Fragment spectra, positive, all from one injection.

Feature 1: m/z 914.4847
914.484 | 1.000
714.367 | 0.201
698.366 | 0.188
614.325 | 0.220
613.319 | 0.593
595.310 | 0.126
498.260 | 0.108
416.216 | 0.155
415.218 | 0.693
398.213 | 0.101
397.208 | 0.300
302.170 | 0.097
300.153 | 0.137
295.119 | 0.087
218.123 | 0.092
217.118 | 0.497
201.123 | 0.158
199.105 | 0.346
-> No confident match or formula. It comes off at 3.2 min.

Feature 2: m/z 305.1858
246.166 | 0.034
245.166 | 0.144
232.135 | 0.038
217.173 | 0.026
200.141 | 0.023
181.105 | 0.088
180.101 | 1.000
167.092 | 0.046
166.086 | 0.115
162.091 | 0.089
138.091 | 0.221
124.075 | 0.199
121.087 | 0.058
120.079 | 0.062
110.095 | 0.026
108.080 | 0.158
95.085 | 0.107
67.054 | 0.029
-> Ion formula C17H25N2O3+; adduct and structure open. It comes off at 4.2 min.
Peak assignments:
- m/z 180.101 C10H14NO2+
- m/z 166.086 C9H12NO2+
- m/z 162.091 C10H12NO+
- m/z 138.091 C8H12NO+
- m/z 124.075 C7H10NO+
- m/z 108.080 C7H10N+
- m/z 95.085 C7H11+

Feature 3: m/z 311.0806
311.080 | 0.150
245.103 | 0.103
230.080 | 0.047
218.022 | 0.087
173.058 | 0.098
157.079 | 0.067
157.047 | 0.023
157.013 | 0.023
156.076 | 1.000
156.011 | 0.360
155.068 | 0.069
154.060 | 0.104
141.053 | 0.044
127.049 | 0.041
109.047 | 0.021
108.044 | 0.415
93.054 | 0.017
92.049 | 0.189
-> Ion formula C12H15N4O4S+; adduct and structure open. Likely class: Benzene and substituted derivatives. It comes off at 4.4 min.
Peak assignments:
- m/z 311.080 precursor
- m/z 245.103 C12H13N4O2+
- m/z 218.022 C6H8N3O4S+
- m/z 156.076 C6H10N3O2+
- m/z 156.011 C6H6NO2S+
- m/z 154.060 C6H8N3O2+
- m/z 127.049 C5H7N2O2+
- m/z 108.044 C6H6NO+
- m/z 92.049 C6H6N+

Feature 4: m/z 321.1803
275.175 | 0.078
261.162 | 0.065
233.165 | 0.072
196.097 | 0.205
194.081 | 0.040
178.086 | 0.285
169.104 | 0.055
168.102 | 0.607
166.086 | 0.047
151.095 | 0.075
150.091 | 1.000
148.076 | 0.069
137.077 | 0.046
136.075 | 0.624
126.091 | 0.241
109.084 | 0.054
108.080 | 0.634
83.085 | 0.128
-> Likely formula C17H24N2O4 ([M+H]+, ion C17H25N2O4+). It comes off at 4.4 min.
Peak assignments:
- m/z 196.097 C10H14NO3+
- m/z 194.081 C10H12NO3+
- m/z 178.086 C10H12NO2+
- m/z 168.102 C9H14NO2+
- m/z 166.086 C9H12NO2+
- m/z 150.091 C9H12NO+
- m/z 148.076 C9H10NO+
- m/z 136.075 C8H10NO+
- m/z 126.091 C7H12NO+
- m/z 108.080 C7H10N+
- m/z 83.085 C6H11+

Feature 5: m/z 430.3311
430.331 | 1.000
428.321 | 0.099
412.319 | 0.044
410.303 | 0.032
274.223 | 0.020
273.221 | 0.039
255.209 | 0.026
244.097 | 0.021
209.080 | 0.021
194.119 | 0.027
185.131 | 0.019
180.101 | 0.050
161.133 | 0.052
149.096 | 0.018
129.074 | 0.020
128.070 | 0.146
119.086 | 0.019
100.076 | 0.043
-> Ion formula C27H44NO3+; adduct and structure open. It comes off at 4.6 min.
Peak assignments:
- m/z 430.331 precursor
- m/z 412.319 C27H42NO2+
- m/z 273.221 C19H29O+
- m/z 255.209 C19H27+
- m/z 185.131 C14H17+
- m/z 180.101 C10H14NO2+
- m/z 149.096 C10H13O+
- m/z 128.070 C6H10NO2+
- m/z 100.076 C5H10NO+

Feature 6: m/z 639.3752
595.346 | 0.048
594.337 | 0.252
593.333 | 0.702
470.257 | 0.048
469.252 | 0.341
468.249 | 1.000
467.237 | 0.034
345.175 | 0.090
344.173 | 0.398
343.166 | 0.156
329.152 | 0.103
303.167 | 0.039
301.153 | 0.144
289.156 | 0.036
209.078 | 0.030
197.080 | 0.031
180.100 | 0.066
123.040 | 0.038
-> Likely formula C35H50N4O7 ([M+H]+, ion C35H51N4O7+). Likely class: Tetrapyrroles and derivatives. It comes off at 4.8 min.
Peak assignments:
- m/z 595.346 C33H47N4O6+
- m/z 468.249 C28H36O6+•
- m/z 344.173 C19H24N2O4+•
- m/z 343.166 C22H21N3O+•
- m/z 329.152 C23H21O2+
- m/z 301.153 C17H21N2O3+

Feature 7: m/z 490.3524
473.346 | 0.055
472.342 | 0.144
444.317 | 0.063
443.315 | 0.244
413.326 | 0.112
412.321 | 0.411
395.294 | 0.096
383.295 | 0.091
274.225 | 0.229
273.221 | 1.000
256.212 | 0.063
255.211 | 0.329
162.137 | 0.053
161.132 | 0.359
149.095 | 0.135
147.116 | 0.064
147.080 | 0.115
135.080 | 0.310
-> Ion formula C29H48NO5+; adduct and structure open. Likely class: Steroids and steroid derivatives. It comes off at 5.0 min.
Peak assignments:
- m/z 472.342 C29H46NO4+
- m/z 443.315 C28H43O4+
- m/z 412.321 C27H42NO2+
- m/z 395.294 C27H39O2+
- m/z 273.221 C19H29O+
- m/z 161.132 C12H17+
- m/z 149.095 C10H13O+
- m/z 147.116 C11H15+
- m/z 147.080 C10H11O+
- m/z 135.080 C9H11O+

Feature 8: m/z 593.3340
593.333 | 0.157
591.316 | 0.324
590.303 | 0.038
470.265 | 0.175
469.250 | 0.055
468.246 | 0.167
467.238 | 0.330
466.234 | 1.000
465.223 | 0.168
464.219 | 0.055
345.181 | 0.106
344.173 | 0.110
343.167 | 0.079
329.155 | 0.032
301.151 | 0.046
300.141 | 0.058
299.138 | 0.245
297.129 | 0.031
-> Likely formula C33H44N4O6 ([M+H]+, ion C33H45N4O6+). Likely class: Tetrapyrroles and derivatives. It comes off at 5.1 min.
Ranked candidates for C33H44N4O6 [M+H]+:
- 30% C=CC1=C(C)C(Cc2[nH]c(Cc3[nH]c(CC4NC(=O)C(C)C4CC)c(C)c3CCC(=O)O)c(CCC(=O)O)c2C)NC1=O
- 5% CCC=C(C)C(Cc1[nH]c(C=C2N=C(CC3NC(=O)C(C)=C3CC)C(C)=C2CCC(=O)O)c(CCC(=O)O)c1C)NC=O
- 65% not listed
Peak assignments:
- m/z 593.333 precursor
- m/z 468.246 C26H34N3O5+
- m/z 466.234 C28H34O6+•
- m/z 465.223 C26H31N3O5+•
- m/z 464.219 C31H30NO3+
- m/z 345.181 C22H23N3O+•
- m/z 344.173 C22H22N3O+
- m/z 299.138 C17H19N2O3+

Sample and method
Species named by the depositors: Homo sapiens
Acquired on: maXis
Preparation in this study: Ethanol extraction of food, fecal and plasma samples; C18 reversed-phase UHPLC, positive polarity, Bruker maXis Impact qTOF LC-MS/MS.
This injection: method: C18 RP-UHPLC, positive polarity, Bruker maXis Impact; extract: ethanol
Project: CIAO C18-LC-MS/MS Positive Polarity
